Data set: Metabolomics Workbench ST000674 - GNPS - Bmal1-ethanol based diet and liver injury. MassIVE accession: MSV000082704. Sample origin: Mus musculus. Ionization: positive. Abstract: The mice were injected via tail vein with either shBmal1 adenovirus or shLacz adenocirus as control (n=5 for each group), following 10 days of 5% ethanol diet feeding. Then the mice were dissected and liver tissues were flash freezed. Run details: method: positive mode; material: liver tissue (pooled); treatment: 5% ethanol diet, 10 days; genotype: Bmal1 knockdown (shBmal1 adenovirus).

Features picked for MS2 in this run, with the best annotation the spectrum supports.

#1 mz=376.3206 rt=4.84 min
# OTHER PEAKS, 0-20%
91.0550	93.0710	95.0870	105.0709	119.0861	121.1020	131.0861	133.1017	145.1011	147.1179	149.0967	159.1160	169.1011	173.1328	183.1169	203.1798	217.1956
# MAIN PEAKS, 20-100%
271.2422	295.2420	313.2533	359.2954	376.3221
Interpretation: Formula C24H41NO2 ([M+H]+), rings plus double bonds: 5. No structure assigned.
Peak formulas, by exact mass: 376.3221 C24H42NO2+ precursor | 359.2954 C24H39O2+ loss of NH3 | 313.2533 C22H33O+ loss of C2H9NO | 295.2420 C22H31+ loss of C2H11NO2 | 271.2422 C20H31+ | 217.1956 C16H25+ | 203.1798 C15H23+ | 183.1169 C14H15+ | 173.1328 C13H17+ | 169.1011 C13H13+ | 159.1160 C12H15+ | 149.0967 C10H13O+ | 145.1011 C11H13+ | 133.1017 C10H13+ | 131.0861 C10H11+ | 121.1020 C9H13+ | 119.0861 C9H11+ | 105.0709 C8H9+ | 91.0550 C7H7+

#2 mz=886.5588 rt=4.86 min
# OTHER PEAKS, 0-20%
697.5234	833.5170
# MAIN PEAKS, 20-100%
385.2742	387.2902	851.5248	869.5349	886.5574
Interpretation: C50H81NO10P+; most likely C50H77O10P as [M+NH4]+. No structure assigned. Likely class: Glycerophospholipids. (p = 0.98).
Peak formulas, by exact mass: 886.5574 C50H81NO10P+ precursor | 869.5349 C50H78O10P+ loss of NH3 | 851.5248 C50H76O9P+ loss of H2O + NH3 | 387.2902 C25H39O3+ | 385.2742 C25H37O3+

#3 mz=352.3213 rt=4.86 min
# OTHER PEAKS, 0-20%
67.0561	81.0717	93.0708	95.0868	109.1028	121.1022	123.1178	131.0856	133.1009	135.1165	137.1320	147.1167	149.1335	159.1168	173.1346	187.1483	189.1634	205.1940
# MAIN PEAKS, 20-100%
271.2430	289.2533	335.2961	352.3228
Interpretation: The ion is C22H42NO2+. (p = 0.94).
Peak formulas, by exact mass: 352.3228 C22H42NO2+ precursor | 335.2961 C22H39O2+ loss of NH3 | 289.2533 C20H33O+ loss of C2H9NO | 271.2430 C20H31+ loss of C2H11NO2 | 205.1940 C15H25+ | 189.1634 C14H21+ | 187.1483 C14H19+ | 159.1168 C12H15+ | 149.1335 C11H17+ | 147.1167 C11H15+ | 137.1320 C10H17+ | 135.1165 C10H15+ | 133.1009 C10H13+ | 131.0856 C10H11+ | 123.1178 C9H15+ | 121.1022 C9H13+ | 93.0708 C7H9+

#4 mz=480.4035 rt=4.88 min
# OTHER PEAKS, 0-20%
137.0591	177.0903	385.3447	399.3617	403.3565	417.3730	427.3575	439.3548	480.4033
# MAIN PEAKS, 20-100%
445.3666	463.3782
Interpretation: The ion is C29H54NO4+. (p = 1.00).
Peak formulas, by exact mass: 480.4033 C29H54NO4+ precursor | 463.3782 C29H51O4+ loss of NH3 | 445.3666 C29H49O3+ loss of H2O + NH3 | 427.3575 C29H47O2+ loss of 2 H2O + NH3 | 417.3730 C28H49O2+ loss of CH5NO2 | 403.3565 C27H47O2+ loss of C2H7NO2 | 399.3617 C28H47O+ loss of CH7NO3 | 385.3447 C27H45O+ loss of C2H9NO3

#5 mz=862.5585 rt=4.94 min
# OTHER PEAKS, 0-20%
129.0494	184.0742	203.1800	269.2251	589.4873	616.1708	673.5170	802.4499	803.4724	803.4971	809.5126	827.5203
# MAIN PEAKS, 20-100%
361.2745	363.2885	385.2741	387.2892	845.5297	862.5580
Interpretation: C48H81NO10P+; most likely C48H77O10P as [M+NH4]+. No structure assigned. Likely class: Glycerophospholipids. (p = 0.98).
Peak formulas, by exact mass: 862.5580 C48H81NO10P+ precursor | 845.5297 C48H78O10P+ loss of NH3 | 827.5203 C48H76O9P+ loss of H2O + NH3 | 387.2892 C25H39O3+ | 385.2741 C25H37O3+ | 363.2885 C23H39O3+ | 361.2745 C23H37O3+

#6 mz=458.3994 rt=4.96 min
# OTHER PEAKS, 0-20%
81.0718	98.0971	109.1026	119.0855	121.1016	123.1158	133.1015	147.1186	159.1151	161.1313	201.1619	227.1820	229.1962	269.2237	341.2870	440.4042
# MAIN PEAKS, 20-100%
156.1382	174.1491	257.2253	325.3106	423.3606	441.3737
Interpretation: The ion is C30H52NO2+. (p = 0.93).
Peak formulas, by exact mass: 441.3737 C30H49O2+ loss of NH3 | 423.3606 C30H47O+ loss of H2O + NH3 | 325.3106 C21H41O2+ | 257.2253 C19H29+ | 229.1962 C17H25+ | 174.1491 C9H20NO2+ | 156.1382 C9H18NO+ | 133.1015 C10H13+ | 121.1016 C9H13+ | 119.0855 C9H11+ | 98.0971 C6H12N+

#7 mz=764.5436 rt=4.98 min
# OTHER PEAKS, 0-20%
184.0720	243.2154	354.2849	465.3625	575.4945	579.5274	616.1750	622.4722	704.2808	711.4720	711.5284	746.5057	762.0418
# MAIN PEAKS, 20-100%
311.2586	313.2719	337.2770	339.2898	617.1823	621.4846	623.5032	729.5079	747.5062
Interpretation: The ion is C40H79NO10P+. Likely class: Glycerophospholipids. (p = 0.98).
Peak formulas, by exact mass: 729.5079 C40H74O9P+ loss of H2O + NH3 | 623.5032 C34H72O7P+ | 621.4846 C34H70O7P+ | 339.2898 C21H39O3+ | 337.2770 C24H35N+• | 311.2586 C19H35O3+

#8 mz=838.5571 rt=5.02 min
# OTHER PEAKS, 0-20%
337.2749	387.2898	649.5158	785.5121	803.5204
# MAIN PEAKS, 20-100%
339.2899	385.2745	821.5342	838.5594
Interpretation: Tentative composition C46H81NO10P+.
Peak formulas, by exact mass: 838.5594 C46H81NO10P+ precursor | 821.5342 C46H78O10P+ loss of NH3 | 803.5204 C46H76O9P+ loss of H2O + NH3 | 385.2745 C25H37O3+ | 339.2899 C21H39O3+

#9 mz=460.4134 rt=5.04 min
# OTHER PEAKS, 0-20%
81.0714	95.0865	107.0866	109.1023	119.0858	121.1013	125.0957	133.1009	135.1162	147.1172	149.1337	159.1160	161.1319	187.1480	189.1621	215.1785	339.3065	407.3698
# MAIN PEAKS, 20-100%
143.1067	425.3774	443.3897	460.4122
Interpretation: The ion is C30H54NO2+. (p = 1.00).
Peak formulas, by exact mass: 460.4122 C30H54NO2+ precursor | 443.3897 C30H51O2+ loss of NH3 | 425.3774 C30H49O+ loss of H2O + NH3 | 407.3698 C30H47+ loss of 2 H2O + NH3 | 215.1785 C16H23+ | 187.1480 C14H19+ | 161.1319 C12H17+ | 159.1160 C12H15+ | 147.1172 C11H15+ | 143.1067 C8H15O2+ | 135.1162 C10H15+ | 133.1009 C10H13+ | 125.0957 C8H13O+ | 121.1013 C9H13+ | 119.0858 C9H11+ | 95.0865 C7H11+

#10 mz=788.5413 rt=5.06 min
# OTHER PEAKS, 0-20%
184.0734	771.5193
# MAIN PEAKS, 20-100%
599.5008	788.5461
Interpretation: phosphatidylglycerol (or its isomer BMP); PG 36:4; C42H75O10P; [M+NH4]+.
Peak formulas, by exact mass: 788.5461 C42H79NO10P+ precursor | 771.5193 C42H76O10P+ loss of NH3 | 599.5008 C39H67O4+

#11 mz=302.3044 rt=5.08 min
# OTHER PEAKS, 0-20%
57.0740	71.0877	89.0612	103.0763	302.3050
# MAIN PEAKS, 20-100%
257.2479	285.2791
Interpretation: The ion is C18H40NO2+. Likely class: Fatty Acyls. (p = 1.00).
Peak formulas, by exact mass: 302.3050 C18H40NO2+ precursor | 285.2791 C18H37O2+ loss of NH3 | 257.2479 C16H33O2+ loss of C2H7N

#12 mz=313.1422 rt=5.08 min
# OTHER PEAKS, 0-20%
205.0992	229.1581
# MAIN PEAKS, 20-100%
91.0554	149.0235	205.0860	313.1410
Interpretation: [M+H]+ of C19H20O4: Benzyl butyl phthalate, CCCCOC(=O)c1ccccc1C(=O)OCc1ccccc1, or an isomer much like it. Likely class: Benzene and substituted derivatives. (p = 0.95).
Candidates for C19H20O4 [M+H]+, with the chance of each: Benzyl butyl phthalate, CCCCOC(=O)c1ccccc1C(=O)OCc1ccccc1: 0.45 | not listed: 0.55
Peak formulas, by exact mass: 313.1410 C19H21O4+ precursor | 229.1581 C16H21O+ loss of C3O3 | 205.0860 C12H13O3+ | 149.0235 C8H5O3+

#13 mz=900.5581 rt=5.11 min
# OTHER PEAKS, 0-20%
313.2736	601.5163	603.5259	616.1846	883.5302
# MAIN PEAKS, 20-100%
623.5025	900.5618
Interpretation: phosphatidylinositol; PI 38:6; C47H79O13P; [M+NH4]+.
Peak formulas, by exact mass: 900.5618 C47H83NO13P+ precursor | 883.5302 C47H80O13P+ loss of NH3 | 601.5163 C39H69O4+

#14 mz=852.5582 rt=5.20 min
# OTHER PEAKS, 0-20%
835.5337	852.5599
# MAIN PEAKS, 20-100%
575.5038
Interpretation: C43H83NO13P+; most likely C43H79O13P as [M+NH4]+. No structure assigned. Likely class: Glycerophospholipids. (p = 0.97).
Peak formulas, by exact mass: 852.5599 C43H83NO13P+ precursor | 835.5337 C43H80O13P+ loss of NH3 | 575.5038 C37H67O4+

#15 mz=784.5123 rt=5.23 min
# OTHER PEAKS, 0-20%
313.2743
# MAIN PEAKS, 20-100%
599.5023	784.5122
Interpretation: The ion is C42H75NO10P+. Likely class: Glycerophospholipids. (p = 1.00).
Peak formulas, by exact mass: 784.5122 C42H75NO10P+ precursor | 599.5023 C39H67O4+ | 313.2743 C19H37O3+

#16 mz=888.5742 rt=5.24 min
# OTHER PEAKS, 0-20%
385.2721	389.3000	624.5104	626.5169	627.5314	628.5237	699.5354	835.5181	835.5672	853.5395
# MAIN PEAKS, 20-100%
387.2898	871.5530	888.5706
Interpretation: C50H83NO10P+; most likely C50H79O10P as [M+NH4]+. No structure assigned. Likely class: Glycerophospholipids. (p = 0.91).
Peak formulas, by exact mass: 888.5706 C50H83NO10P+ precursor | 871.5530 C50H80O10P+ loss of NH3 | 853.5395 C50H78O9P+ loss of H2O + NH3 | 387.2898 C25H39O3+

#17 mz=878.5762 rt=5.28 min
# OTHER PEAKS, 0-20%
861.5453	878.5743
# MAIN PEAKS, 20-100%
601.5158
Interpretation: C45H85NO13P+; most likely C45H81O13P as [M+NH4]+. No structure assigned. Likely class: Glycerophospholipids. (p = 0.95).
Peak formulas, by exact mass: 878.5743 C45H85NO13P+ precursor | 861.5453 C45H82O13P+ loss of NH3 | 601.5158 C39H69O4+

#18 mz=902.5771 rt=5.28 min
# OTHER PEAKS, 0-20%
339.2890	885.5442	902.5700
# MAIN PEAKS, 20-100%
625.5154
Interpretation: C47H85NO13P+; most likely C47H81O13P as [M+NH4]+. No structure assigned. Likely class: Glycerophospholipids. (p = 1.00).
Peak formulas, by exact mass: 902.5700 C47H85NO13P+ precursor | 885.5442 C47H82O13P+ loss of NH3 | 625.5154 C34H74O7P+ | 339.2890 C21H39O3+

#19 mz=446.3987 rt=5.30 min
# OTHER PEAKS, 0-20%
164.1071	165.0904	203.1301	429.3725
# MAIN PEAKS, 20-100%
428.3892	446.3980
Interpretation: Tentative composition C29H52NO2+. Another ion of the same compound would help confirm this. (p = 0.72).
Peak formulas, by exact mass: 446.3980 C29H52NO2+ precursor | 429.3725 C29H49O2+ loss of NH3 | 428.3892 C29H50NO+ loss of H2O | 165.0904 C10H13O2+ | 164.1071 C10H14NO+

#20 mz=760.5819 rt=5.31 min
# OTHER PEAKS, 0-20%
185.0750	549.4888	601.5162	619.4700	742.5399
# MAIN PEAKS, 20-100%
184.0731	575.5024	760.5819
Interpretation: PC 34:1, C42H82NO8P, [M+H]+; phosphatidylcholine by its class-specific fragments.
Peak formulas, by exact mass: 760.5819 C42H83NO8P+ precursor | 619.4700 C34H68O7P+ | 601.5162 C39H69O4+ | 575.5024 C37H67O4+ | 184.0731 C5H15NO4P+

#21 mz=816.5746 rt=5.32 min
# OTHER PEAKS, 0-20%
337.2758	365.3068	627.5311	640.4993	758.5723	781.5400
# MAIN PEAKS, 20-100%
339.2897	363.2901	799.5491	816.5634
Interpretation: C44H83NO10P+; most likely C44H79O10P as [M+NH4]+. No structure assigned. Likely class: Glycerophospholipids. (p = 0.97).
Peak formulas, by exact mass: 799.5491 C44H80O10P+ loss of NH3 | 781.5400 C44H78O9P+ loss of H2O + NH3 | 363.2901 C23H39O3+ | 339.2897 C21H39O3+

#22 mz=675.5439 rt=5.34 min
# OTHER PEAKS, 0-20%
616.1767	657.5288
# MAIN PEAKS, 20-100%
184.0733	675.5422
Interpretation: SM 32:1;O2, C37H75N2O6P, [M+H]+; sphingomyelin by its class-specific fragments.
Peak formulas, by exact mass: 675.5422 C37H76N2O6P+ precursor | 184.0733 C5H15NO4P+

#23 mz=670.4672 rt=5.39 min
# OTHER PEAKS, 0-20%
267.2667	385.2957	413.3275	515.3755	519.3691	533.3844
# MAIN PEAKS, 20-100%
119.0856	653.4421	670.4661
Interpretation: Tentative composition C40H64NO7+. (p = 0.87).
Peak formulas, by exact mass: 670.4661 C40H64NO7+ precursor | 653.4421 C40H61O7+ loss of NH3 | 533.3844 C32H53O6+ | 519.3691 C31H51O6+ | 515.3755 C32H51O5+ | 413.3275 C24H45O5+ | 119.0856 C9H11+

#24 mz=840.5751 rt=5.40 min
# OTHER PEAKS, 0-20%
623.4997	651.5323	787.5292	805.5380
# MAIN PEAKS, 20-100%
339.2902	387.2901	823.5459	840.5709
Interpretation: C46H83NO10P+; most likely C46H79O10P as [M+NH4]+. No structure assigned. Likely class: Glycerophospholipids. (p = 0.98).
Peak formulas, by exact mass: 840.5709 C46H83NO10P+ precursor | 823.5459 C46H80O10P+ loss of NH3 | 805.5380 C46H78O9P+ loss of H2O + NH3 | 623.4997 C34H72O7P+ | 387.2901 C25H39O3+ | 339.2902 C21H39O3+

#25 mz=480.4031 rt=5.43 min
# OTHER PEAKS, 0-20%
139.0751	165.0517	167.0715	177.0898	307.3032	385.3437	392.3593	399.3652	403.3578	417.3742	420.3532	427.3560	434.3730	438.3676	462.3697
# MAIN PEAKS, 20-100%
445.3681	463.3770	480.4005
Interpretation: The ion is C29H54NO4+. (p = 1.00).
Peak formulas, by exact mass: 480.4005 C29H54NO4+ precursor | 463.3770 C29H51O4+ loss of NH3 | 445.3681 C29H49O3+ loss of H2O + NH3 | 427.3560 C29H47O2+ loss of 2 H2O + NH3 | 417.3742 C28H49O2+ loss of CH5NO2 | 403.3578 C27H47O2+ loss of C2H7NO2 | 139.0751 C8H11O2+
